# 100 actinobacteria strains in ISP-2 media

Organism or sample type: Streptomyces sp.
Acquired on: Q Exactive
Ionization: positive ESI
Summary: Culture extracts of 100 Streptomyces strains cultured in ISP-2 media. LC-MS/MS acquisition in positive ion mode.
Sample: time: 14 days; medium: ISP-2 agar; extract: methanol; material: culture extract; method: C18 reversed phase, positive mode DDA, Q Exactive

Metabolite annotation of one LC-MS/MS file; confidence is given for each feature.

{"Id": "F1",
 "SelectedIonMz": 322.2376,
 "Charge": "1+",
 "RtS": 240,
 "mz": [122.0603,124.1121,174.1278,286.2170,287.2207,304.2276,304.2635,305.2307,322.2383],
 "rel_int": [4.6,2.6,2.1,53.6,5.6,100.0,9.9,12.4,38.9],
 "ann": ["C7H8NO+","","","C19H28NO+ (2 H2O lost)","","C19H30NO2+ (H2O lost)","","","C19H32NO3+ (precursor)"]}
-> The ion is C19H32NO3+. Estimated probability 1.00.

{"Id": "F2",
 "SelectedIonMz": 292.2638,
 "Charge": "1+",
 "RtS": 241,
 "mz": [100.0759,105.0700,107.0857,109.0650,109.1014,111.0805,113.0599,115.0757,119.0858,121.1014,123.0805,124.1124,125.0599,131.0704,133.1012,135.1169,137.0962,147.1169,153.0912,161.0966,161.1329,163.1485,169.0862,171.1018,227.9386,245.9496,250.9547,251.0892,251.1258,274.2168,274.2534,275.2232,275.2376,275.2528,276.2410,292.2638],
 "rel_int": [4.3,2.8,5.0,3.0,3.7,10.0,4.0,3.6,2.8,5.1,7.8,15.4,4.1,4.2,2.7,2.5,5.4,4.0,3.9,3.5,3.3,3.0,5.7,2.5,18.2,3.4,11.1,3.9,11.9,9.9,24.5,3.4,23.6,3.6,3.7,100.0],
 "ann": ["C5H10NO+","C8H9+","C8H11+","C7H9O+","C8H13+","C7H11O+","","","C9H11+","C9H13+","C8H11O+","C8H14N+","","","C10H13+","C10H15+","C9H13O+","C11H15+","","","C12H17+","C12H19+","","","","","","","","","C19H32N+ (H2O lost)","","C19H31O+ (NH3 lost)","","","C19H34NO+ (precursor)"]}
-> The ion is C19H34NO+. Estimated probability 0.98.

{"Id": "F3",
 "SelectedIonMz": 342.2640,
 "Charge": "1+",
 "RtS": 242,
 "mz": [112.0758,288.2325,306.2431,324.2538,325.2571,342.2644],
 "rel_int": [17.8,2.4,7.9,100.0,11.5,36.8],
 "ann": ["C6H10NO+","","C19H32NO2+ (2 H2O lost)","C19H34NO3+ (H2O lost)","","C19H36NO4+ (precursor)"]}
-> The ion is C19H36NO4+. Estimated probability 0.98.

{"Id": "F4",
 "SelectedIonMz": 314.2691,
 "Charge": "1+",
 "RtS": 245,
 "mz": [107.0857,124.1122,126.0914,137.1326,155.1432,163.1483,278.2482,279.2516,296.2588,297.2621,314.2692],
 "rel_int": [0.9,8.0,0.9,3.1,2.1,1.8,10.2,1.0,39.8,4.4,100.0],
 "ann": ["","C8H14N+","","C10H17+","C10H19O+","C12H19+","C18H32NO+ (2 H2O lost)","","C18H34NO2+ (H2O lost)","","C18H36NO3+ (precursor)"]}
-> Likely formula C18H35NO3 ([M+H]+, ion C18H36NO3+). Estimated probability 0.89.

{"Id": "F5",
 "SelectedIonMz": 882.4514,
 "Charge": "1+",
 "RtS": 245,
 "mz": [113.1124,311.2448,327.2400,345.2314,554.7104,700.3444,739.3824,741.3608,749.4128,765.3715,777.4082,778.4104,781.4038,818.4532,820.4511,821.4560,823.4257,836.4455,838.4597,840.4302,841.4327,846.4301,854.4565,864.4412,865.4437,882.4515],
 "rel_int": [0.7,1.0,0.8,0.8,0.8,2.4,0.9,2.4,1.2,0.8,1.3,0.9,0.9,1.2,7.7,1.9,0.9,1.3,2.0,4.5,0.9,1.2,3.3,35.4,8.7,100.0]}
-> Unknown.

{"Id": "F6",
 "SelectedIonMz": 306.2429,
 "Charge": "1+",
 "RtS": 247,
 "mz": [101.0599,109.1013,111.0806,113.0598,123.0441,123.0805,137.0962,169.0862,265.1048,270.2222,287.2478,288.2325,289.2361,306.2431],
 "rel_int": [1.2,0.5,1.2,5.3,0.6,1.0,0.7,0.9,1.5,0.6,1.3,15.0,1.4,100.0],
 "ann": ["C5H9O2+","","C7H11O+","C6H9O2+","C7H7O2+","C8H11O+","C9H13O+","","","C19H28N+ (2 H2O lost)","","C19H30NO+ (H2O lost)","","C19H32NO2+ (precursor)"]}
-> The ion is C19H32NO2+. Estimated probability 0.99.

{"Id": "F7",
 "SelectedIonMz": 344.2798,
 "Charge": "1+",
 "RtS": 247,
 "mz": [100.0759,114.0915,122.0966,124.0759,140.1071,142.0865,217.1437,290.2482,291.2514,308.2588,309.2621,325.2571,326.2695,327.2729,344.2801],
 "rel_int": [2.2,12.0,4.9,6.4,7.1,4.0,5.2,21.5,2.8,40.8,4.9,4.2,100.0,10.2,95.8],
 "ann": ["","C6H12NO+","C8H12N+","C7H10NO+","C8H14NO+","","C11H21O4+","C19H32NO+ (3 H2O lost)","","C19H34NO2+ (2 H2O lost)","","","C19H36NO3+ (H2O lost)","","C19H38NO4+ (precursor)"]}
-> The ion is C19H38NO4+. Estimated probability 1.00.

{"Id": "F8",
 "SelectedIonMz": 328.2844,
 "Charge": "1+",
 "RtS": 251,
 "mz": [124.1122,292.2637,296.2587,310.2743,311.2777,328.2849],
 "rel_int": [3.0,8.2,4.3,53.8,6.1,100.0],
 "ann": ["C8H14N+","C19H34NO+ (2 H2O lost)","C18H34NO2+ (CH4O lost)","C19H36NO2+ (H2O lost)","","C19H38NO3+ (precursor)"]}
-> Likely formula C19H37NO3 ([M+H]+, ion C19H38NO3+). Estimated probability 0.77.

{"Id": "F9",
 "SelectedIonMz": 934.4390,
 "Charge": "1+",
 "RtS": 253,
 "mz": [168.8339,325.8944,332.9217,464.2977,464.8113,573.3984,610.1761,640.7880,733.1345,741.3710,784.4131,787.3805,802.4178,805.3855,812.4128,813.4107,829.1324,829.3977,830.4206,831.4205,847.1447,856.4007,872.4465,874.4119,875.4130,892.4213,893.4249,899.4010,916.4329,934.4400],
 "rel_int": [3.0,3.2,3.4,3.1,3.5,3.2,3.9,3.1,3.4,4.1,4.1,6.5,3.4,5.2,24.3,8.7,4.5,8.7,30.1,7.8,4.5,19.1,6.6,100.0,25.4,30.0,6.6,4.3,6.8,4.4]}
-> No confident match or formula.

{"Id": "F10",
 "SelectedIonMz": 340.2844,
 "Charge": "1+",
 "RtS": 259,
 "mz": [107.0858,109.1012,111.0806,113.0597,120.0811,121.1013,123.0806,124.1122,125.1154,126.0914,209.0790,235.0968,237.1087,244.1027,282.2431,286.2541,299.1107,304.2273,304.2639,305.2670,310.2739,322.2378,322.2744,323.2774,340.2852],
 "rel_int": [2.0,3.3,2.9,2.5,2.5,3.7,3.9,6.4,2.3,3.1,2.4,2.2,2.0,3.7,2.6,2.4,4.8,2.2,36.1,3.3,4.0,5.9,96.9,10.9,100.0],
 "ann": ["","","","","","","C8H11O+","C8H14N+","","","","","","","","","","","C20H34NO+ (2 H2O lost)","","C19H36NO2+ (CH2O lost)","","C20H36NO2+ (H2O lost)","","C20H38NO3+ (precursor)"]}
-> The ion is C20H38NO3+. Estimated probability 1.00.

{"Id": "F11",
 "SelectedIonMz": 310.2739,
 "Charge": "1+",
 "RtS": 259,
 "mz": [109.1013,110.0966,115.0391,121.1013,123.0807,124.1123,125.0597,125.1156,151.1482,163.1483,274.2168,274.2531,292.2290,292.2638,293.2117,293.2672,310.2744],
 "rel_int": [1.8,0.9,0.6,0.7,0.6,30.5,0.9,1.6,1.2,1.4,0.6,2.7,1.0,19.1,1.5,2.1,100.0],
 "ann": ["C8H13+","","","","","C8H14N+","","","","C12H19+","","C19H32N+ (2 H2O lost)","","C19H34NO+ (H2O lost)","","","C19H36NO2+ (precursor)"]}
-> The ion is C19H36NO2+. Estimated probability 1.00.

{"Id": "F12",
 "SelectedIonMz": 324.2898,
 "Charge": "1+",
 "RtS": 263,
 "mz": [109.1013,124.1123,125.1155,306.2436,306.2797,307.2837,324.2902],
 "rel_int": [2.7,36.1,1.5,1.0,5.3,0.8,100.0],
 "ann": ["C8H13+","C8H14N+","","","C20H36NO+ (H2O lost)","","C20H38NO2+ (precursor)"]}
-> The ion is C20H38NO2+. Estimated probability 1.00.

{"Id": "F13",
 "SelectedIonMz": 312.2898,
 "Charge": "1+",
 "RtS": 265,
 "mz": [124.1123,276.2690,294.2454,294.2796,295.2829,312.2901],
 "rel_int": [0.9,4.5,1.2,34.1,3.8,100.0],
 "ann": ["","C19H34N+ (2 H2O lost)","","C19H36NO+ (H2O lost)","","C19H38NO2+ (precursor)"]}
-> Likely formula C19H37NO2 ([M+H]+, ion C19H38NO2+). Estimated probability 0.81.

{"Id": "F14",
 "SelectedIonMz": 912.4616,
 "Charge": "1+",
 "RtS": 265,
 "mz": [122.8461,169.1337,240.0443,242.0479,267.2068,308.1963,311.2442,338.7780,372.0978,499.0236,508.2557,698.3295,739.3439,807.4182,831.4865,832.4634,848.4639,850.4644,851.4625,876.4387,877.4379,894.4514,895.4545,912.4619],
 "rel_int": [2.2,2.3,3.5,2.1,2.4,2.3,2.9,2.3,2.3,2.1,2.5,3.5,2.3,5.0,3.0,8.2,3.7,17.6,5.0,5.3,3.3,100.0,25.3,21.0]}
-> Not annotated.

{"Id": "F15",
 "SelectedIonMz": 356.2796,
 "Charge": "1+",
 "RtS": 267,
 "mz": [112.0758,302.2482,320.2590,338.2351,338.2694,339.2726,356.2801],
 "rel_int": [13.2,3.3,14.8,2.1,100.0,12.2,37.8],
 "ann": ["C6H10NO+","","C20H34NO2+ (2 H2O lost)","","C20H36NO3+ (H2O lost)","","C20H38NO4+ (precursor)"]}
-> Likely formula C20H37NO4 ([M+H]+, ion C20H38NO4+). Estimated probability 0.86.

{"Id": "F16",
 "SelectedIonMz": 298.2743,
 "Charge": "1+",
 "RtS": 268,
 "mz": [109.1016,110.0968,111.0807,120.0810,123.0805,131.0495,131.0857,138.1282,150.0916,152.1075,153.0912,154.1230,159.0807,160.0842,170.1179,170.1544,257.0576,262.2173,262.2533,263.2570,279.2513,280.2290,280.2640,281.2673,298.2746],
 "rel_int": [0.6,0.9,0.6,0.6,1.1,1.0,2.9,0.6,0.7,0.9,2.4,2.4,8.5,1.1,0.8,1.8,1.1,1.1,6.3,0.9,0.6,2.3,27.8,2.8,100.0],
 "ann": ["","","","","","","C10H11+","","","","C9H13O2+","C9H16NO+","","","","C10H20NO+","","","C18H32N+ (2 H2O lost)","","","","C18H34NO+ (H2O lost)","","C18H36NO2+ (precursor)"]}
-> Likely formula C18H35NO2 ([M+H]+, ion C18H36NO2+). Estimated probability 0.74.
Candidates for C18H35NO2 [M+H]+, with the chance of each: 0.32 Cassine, CC(=O)CCCCCCCCCCC1CCC(O)C(C)N1; 0.08 Lepadin D, CCCC(O)CCCCC1CCCC2NC(C)C(O)CC12; 0.06 8-(3-octylaziridin-2-yl)octanoic acid, CCCCCCCCC1NC1CCCCCCCC(=O)O; 0.05 CC(=O)C(C)CCCCCCCCC1CCC(O)C(C)N1; 0.49 other

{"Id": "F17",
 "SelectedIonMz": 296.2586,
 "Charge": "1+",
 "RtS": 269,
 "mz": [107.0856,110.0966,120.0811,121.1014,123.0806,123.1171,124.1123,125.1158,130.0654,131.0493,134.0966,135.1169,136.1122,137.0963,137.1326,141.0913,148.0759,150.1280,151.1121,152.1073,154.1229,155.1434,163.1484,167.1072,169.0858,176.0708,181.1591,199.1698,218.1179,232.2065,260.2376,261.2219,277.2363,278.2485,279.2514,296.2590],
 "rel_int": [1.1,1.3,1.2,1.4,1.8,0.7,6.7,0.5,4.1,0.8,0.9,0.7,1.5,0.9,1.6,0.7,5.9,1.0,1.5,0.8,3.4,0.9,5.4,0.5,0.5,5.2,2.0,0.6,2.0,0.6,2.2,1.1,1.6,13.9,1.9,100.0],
 "ann": ["C8H11+","C7H12N+","C8H10N+","C9H13+","C8H11O+","C9H15+","C8H14N+","","","","C9H12N+","C10H15+","C9H14N+","C9H13O+","C10H17+","C8H13O2+","","C10H16N+","C10H15O+","C9H14NO+","C9H16NO+","C10H19O+","C12H19+","","","","C12H21O+","C12H23O2+ (C6H11N lost)","","C16H26N+ (C2H8O2 lost)","C18H30N+ (2 H2O lost)","C18H29O+ (H2O + NH3 lost)","","C18H32NO+ (H2O lost)","","C18H34NO2+ (precursor)"]}
-> The ion is C18H34NO2+. This ion alone may not settle the call. Estimated probability 0.97.

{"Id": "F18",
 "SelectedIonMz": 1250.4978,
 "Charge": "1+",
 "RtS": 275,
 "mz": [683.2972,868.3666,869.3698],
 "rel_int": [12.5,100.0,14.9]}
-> Not annotated.
